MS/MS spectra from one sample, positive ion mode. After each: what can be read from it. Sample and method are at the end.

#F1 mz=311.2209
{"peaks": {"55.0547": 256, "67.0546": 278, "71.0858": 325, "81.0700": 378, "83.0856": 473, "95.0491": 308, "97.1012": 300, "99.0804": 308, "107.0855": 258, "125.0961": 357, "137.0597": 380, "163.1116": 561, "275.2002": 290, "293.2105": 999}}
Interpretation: Composition C18H31O4+; not identified further. Confidence 0.99. tR 4.7 min.
Assigned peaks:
  55.0547: C4H7+
  67.0546: C5H7+
  71.0858: C5H11+
  81.0700: C6H9+
  83.0856: C6H11+
  95.0491: C6H7O+
  97.1012: C7H13+
  99.0804: C6H11O+
  107.0855: C8H11+
  125.0961: C8H13O+
  137.0597: C8H9O2+
  163.1116: C11H15O+
  275.2002: C18H27O2+ loss of 2 H2O
  293.2105: C18H29O3+ loss of H2O

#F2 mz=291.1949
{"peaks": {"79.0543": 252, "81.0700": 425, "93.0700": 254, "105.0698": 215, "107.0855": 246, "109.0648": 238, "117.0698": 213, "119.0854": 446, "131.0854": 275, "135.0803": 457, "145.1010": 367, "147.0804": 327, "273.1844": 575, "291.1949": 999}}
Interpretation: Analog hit: FA 18:4;O | [M+H]+ | delta -2.0157 | -H2. (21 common, 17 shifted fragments) Likely C18H26O3, observed as [M+H]+. Suggests two fewer hydrogens (one more ring or double bond). The link is tentative. tR 4.9 min.
Assigned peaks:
  79.0543: C6H7+
  81.0700: C6H9+
  93.0700: C7H9+
  105.0698: C8H9+
  107.0855: C8H11+
  109.0648: C7H9O+
  117.0698: C9H9+
  119.0854: C9H11+
  131.0854: C10H11+
  135.0803: C9H11O+
  145.1010: C11H13+
  147.0804: C10H11O+
  273.1844: C18H25O2+ loss of H2O
  291.1949: C18H27O3+ (precursor)

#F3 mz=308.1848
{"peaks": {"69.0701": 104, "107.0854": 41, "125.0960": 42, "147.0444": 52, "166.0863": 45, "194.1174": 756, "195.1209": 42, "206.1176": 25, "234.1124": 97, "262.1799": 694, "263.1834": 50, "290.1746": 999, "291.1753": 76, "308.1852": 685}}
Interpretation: Ion C17H26NO4+, likely [M+H]+ of C17H25NO4; structure open. Confidence 0.85. tR 4.8 min.
Assigned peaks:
  69.0701: C5H9+
  107.0854: C8H11+
  125.0960: C8H13O+
  147.0444: C9H7O2+
  166.0863: C9H12NO2+
  194.1174: C11H16NO2+
  234.1124: C13H16NO3+ loss of C4H10O
  262.1799: C16H24NO2+ loss of CH2O2
  290.1746: C17H24NO3+ loss of H2O
  308.1852: C17H26NO4+ (precursor)

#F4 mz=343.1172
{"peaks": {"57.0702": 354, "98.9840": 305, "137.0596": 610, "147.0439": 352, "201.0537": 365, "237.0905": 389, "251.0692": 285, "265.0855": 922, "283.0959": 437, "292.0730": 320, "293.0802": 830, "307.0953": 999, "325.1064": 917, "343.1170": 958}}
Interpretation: Composition C19H19O6+; not identified further. Confidence 1.00. tR 4.7 min.
Assigned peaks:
  57.0702: C4H9+
  137.0596: C8H9O2+
  147.0439: C9H7O2+
  201.0537: C12H9O3+
  237.0905: C16H13O2+
  251.0692: C16H11O3+ loss of C3H8O3
  265.0855: C17H13O3+ loss of C2H6O3
  283.0959: C17H15O4+ loss of C2H4O2
  292.0730: C18H12O4+•
  293.0802: C18H13O4+ loss of CH6O2
  307.0953: C19H15O4+ loss of 2 H2O
  325.1064: C19H17O5+ loss of H2O
  343.1170: C19H19O6+ (precursor)

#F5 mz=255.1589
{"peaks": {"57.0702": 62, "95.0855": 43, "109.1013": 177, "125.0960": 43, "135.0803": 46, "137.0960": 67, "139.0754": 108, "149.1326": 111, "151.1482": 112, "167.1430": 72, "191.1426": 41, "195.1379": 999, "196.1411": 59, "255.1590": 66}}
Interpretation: Composition C14H23O4+; not identified further. Confidence 0.99. tR 4.8 min.
Assigned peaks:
  57.0702: C4H9+
  95.0855: C7H11+
  109.1013: C8H13+
  125.0960: C8H13O+
  135.0803: C9H11O+
  137.0960: C9H13O+
  139.0754: C8H11O2+
  149.1326: C11H17+
  151.1482: C11H19+
  167.1430: C11H19O+ loss of C3H4O3
  191.1426: C13H19O+ loss of CH2O2 + H2O
  195.1379: C12H19O2+ loss of C2H4O2
  255.1590: C14H23O4+ (precursor)

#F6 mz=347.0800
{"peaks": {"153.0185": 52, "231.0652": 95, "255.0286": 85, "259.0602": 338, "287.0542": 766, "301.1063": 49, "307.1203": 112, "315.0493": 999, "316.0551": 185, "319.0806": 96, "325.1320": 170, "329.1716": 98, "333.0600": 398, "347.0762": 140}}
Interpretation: Unknown. tR 4.9 min.

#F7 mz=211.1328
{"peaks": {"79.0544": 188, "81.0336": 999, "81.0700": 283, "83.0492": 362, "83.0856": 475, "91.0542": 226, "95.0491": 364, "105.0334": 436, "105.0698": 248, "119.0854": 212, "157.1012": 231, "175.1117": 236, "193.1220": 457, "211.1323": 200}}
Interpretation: Composition C12H19O3+; not identified further. Confidence 1.00. tR 4.7 min.
Assigned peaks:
  79.0544: C6H7+
  81.0336: C5H5O+
  81.0700: C6H9+
  83.0492: C5H7O+
  83.0856: C6H11+
  91.0542: C7H7+
  95.0491: C6H7O+
  105.0334: C7H5O+
  105.0698: C8H9+
  119.0854: C9H11+ loss of C3H8O3
  157.1012: C12H13+ loss of 3 H2O
  175.1117: C12H15O+ loss of 2 H2O
  193.1220: C12H17O2+ loss of H2O
  211.1323: C12H19O3+ (precursor)

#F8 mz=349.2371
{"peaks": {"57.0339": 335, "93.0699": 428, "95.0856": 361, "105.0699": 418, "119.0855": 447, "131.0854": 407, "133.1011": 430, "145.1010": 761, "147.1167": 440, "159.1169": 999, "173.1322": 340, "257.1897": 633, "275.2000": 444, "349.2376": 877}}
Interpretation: Composition C21H33O4+; not identified further. Confidence 1.00. tR 4.9 min.
Assigned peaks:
  57.0339: C3H5O+
  93.0699: C7H9+
  95.0856: C7H11+
  105.0699: C8H9+
  119.0855: C9H11+
  131.0854: C10H11+
  133.1011: C10H13+
  145.1010: C11H13+
  147.1167: C11H15+
  159.1169: C12H15+
  173.1322: C13H17+
  257.1897: C18H25O+ loss of C3H8O3
  275.2000: C18H27O2+ loss of C3H6O2
  349.2376: C21H33O4+ (precursor)

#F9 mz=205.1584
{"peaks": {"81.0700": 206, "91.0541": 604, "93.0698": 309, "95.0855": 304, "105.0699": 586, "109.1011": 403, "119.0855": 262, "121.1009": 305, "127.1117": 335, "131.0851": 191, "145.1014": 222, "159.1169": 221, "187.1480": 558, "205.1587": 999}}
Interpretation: Composition C14H21O+; not identified further. Confidence 1.00. tR 4.9 min.
Assigned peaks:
  81.0700: C6H9+
  91.0541: C7H7+
  93.0698: C7H9+
  95.0855: C7H11+
  105.0699: C8H9+
  109.1011: C8H13+ loss of C6H8O
  119.0855: C9H11+ loss of C5H10O
  121.1009: C9H13+ loss of C5H8O
  127.1117: C8H15O+ loss of C6H6
  131.0851: C10H11+ loss of C4H10O
  145.1014: C11H13+ loss of C3H8O
  159.1169: C12H15+ loss of C2H6O
  187.1480: C14H19+ loss of H2O
  205.1587: C14H21O+ (precursor)

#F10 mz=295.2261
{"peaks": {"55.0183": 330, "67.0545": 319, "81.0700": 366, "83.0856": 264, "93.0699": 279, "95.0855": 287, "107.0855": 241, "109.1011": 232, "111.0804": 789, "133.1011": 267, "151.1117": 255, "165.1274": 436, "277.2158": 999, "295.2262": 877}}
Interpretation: Composition C18H31O3+; not identified further. Confidence 1.00. tR 4.7 min.
Assigned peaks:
  55.0183: C3H3O+
  67.0545: C5H7+
  81.0700: C6H9+
  83.0856: C6H11+
  93.0699: C7H9+
  95.0855: C7H11+
  107.0855: C8H11+
  109.1011: C8H13+
  111.0804: C7H11O+
  133.1011: C10H13+
  151.1117: C10H15O+
  165.1274: C11H17O+
  277.2158: C18H29O2+ loss of H2O
  295.2262: C18H31O3+ (precursor)

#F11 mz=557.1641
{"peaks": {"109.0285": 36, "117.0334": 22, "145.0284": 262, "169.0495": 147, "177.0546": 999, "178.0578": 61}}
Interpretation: Composition C28H29O12+; not identified further. Class: Cinnamic acids and derivatives. Confidence 0.91. tR 4.8 min.
Assigned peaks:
  145.0284: C9H5O2+
  169.0495: C8H9O4+
  177.0546: C10H9O3+

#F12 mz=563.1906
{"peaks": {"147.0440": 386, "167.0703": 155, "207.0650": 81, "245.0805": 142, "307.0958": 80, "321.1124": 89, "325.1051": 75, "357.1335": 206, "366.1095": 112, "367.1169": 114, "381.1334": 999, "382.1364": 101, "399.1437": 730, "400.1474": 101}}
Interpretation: Composition C31H31O10+; not identified further. Confidence 0.99. tR 4.8 min.
Assigned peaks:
  147.0440: C9H7O2+
  167.0703: C9H11O3+
  207.0650: C11H11O4+
  245.0805: C14H13O4+
  307.0958: C19H15O4+
  321.1124: C20H17O4+
  357.1335: C20H21O6+
  366.1095: C21H18O6+•
  367.1169: C21H19O6+
  381.1334: C22H21O6+
  399.1437: C22H23O7+

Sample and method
Source given for the study: C57BL/6N
MS platform: Q Exactive
Material: rodent bedding
Time: pre sleep deprivation
Latitude and longitude as deposited: 42.06 N, 87.67 W
Extract: methanol-water (1:1)
Method: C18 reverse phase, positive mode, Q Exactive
Study: ONR Primary - Stool
